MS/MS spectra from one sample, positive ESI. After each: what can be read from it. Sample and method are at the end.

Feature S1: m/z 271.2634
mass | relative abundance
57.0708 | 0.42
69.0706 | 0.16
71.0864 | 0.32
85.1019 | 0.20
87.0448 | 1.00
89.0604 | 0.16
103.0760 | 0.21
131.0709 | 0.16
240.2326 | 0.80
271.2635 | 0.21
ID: C17H35O2+; most likely C17H34O2 as [M+H]+. No structure assigned. Estimated probability 0.99. tR 5.9 min.
Peaks:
- m/z 271.2635 C17H35O2+ (precursor)
- m/z 103.0760 C5H11O2+
- m/z 87.0448 C4H7O2+
- m/z 85.1019 C6H13+
- m/z 71.0864 C5H11+
- m/z 69.0706 C5H9+
- m/z 57.0708 C4H9+

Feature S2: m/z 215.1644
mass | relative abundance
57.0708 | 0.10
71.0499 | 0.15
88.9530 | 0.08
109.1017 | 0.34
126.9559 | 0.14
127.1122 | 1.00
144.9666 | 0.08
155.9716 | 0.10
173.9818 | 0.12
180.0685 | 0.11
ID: C12H23O3+; most likely C12H22O3 as [M+H]+. No structure assigned. Estimated probability 0.96. tR 5.5 min.
Peaks:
- m/z 127.1122 C8H15O+
- m/z 109.1017 C8H13+
- m/z 71.0499 C4H7O+
- m/z 57.0708 C4H9+

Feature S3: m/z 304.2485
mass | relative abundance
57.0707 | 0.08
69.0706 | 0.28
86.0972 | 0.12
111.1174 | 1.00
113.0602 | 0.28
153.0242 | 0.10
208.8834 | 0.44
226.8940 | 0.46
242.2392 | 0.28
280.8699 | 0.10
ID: C16H34NO4+; most likely C16H30O4 as [M+NH4]+. No structure assigned. Estimated probability 0.95. tR 5.6 min.
Peaks:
- m/z 113.0602 C6H9O2+
- m/z 111.1174 C8H15+
- m/z 69.0706 C5H9+
- m/z 57.0707 C4H9+

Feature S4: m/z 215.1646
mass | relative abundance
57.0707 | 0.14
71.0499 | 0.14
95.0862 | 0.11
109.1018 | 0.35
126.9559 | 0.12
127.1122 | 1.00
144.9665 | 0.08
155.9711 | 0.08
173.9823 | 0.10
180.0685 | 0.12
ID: C12H23O3+; most likely C12H22O3 as [M+H]+. No structure assigned. Estimated probability 0.95. tR 6.0 min.
Peaks:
- m/z 127.1122 C8H15O+
- m/z 109.1018 C8H13+
- m/z 95.0862 C7H11+
- m/z 71.0499 C4H7O+
- m/z 57.0707 C4H9+

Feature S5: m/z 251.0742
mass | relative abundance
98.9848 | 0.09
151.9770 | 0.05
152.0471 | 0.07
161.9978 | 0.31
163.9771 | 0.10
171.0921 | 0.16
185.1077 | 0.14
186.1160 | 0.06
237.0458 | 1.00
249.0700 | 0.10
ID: No annotation. tR 6.2 min.

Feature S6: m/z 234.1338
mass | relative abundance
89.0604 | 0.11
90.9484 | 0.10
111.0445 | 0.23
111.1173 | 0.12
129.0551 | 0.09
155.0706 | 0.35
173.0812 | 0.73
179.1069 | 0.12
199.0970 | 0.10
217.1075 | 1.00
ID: Ion formula C10H20NO5+; adduct and structure open. Estimated probability 1.00. tR 5.4 min.
Peaks:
- m/z 217.1075 C10H17O5+
- m/z 199.0970 C10H15O4+
- m/z 173.0812 C8H13O4+
- m/z 155.0706 C8H11O3+
- m/z 129.0551 C6H9O3+
- m/z 111.1173 C8H15+
- m/z 111.0445 C6H7O2+
- m/z 89.0604 C4H9O2+

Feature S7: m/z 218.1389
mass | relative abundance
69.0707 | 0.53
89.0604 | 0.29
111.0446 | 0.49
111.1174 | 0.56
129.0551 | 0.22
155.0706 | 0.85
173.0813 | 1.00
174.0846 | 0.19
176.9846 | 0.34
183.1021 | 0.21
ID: C10H20NO4+; most likely C10H16O4 as [M+NH4]+. No structure assigned. Estimated probability 0.98. tR 6.6 min.
Peaks:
- m/z 183.1021 C10H15O3+
- m/z 173.0813 C8H13O4+
- m/z 155.0706 C8H11O3+
- m/z 129.0551 C6H9O3+
- m/z 111.1174 C8H15+
- m/z 111.0446 C6H7O2+
- m/z 89.0604 C4H9O2+
- m/z 69.0707 C5H9+

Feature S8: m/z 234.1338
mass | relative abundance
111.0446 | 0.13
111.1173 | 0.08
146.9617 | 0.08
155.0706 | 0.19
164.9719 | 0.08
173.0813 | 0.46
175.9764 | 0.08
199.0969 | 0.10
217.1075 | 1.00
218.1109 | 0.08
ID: Ion formula C10H20NO5+; adduct and structure open. Estimated probability 1.00. tR 6.4 min.
Peaks:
- m/z 217.1075 C10H17O5+
- m/z 199.0969 C10H15O4+
- m/z 173.0813 C8H13O4+
- m/z 155.0706 C8H11O3+
- m/z 111.1173 C8H15+
- m/z 111.0446 C6H7O2+

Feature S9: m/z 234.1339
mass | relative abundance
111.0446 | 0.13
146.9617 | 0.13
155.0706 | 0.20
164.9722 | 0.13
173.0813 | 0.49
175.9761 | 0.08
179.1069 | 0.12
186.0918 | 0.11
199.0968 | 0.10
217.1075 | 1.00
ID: Ion formula C10H20NO5+; adduct and structure open. Estimated probability 1.00. tR 5.9 min.
Peaks:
- m/z 217.1075 C10H17O5+
- m/z 199.0968 C10H15O4+
- m/z 173.0813 C8H13O4+
- m/z 155.0706 C8H11O3+
- m/z 111.0446 C6H7O2+

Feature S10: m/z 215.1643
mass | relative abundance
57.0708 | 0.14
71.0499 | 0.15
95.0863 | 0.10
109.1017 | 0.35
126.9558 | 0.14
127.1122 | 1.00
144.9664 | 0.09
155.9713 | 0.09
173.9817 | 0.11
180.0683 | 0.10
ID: C12H23O3+; most likely C12H22O3 as [M+H]+. No structure assigned. Estimated probability 0.97. tR 6.5 min.
Peaks:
- m/z 127.1122 C8H15O+
- m/z 109.1017 C8H13+
- m/z 95.0863 C7H11+
- m/z 71.0499 C4H7O+
- m/z 57.0708 C4H9+

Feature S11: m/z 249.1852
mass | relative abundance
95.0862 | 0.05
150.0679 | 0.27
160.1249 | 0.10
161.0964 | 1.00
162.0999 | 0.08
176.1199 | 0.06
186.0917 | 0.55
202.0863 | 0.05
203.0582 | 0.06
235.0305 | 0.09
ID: C16H25O2+; most likely C16H24O2 as [M+H]+. No structure assigned. Estimated probability 0.91. tR 5.9 min.
Peaks:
- m/z 161.0964 C11H13O+
- m/z 150.0679 C9H10O2+•
- m/z 95.0862 C7H11+

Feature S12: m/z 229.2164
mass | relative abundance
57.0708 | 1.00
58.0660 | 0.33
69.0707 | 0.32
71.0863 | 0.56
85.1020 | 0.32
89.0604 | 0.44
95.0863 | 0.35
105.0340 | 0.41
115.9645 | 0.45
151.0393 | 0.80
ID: C14H29O2+; most likely C14H28O2 as [M+H]+. No structure assigned. Estimated probability 0.98. tR 5.4 min.
Peaks:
- m/z 95.0863 C7H11+
- m/z 85.1020 C6H13+
- m/z 71.0863 C5H11+
- m/z 69.0707 C5H9+
- m/z 57.0708 C4H9+

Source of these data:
Source given for the study: environmental samples
Run details: method: amino acid targeted analysis; material: fracking fluid
Project: MetFish: A Metabolomics Platform for Studying Microbial Communities in Chemically Extreme Environments
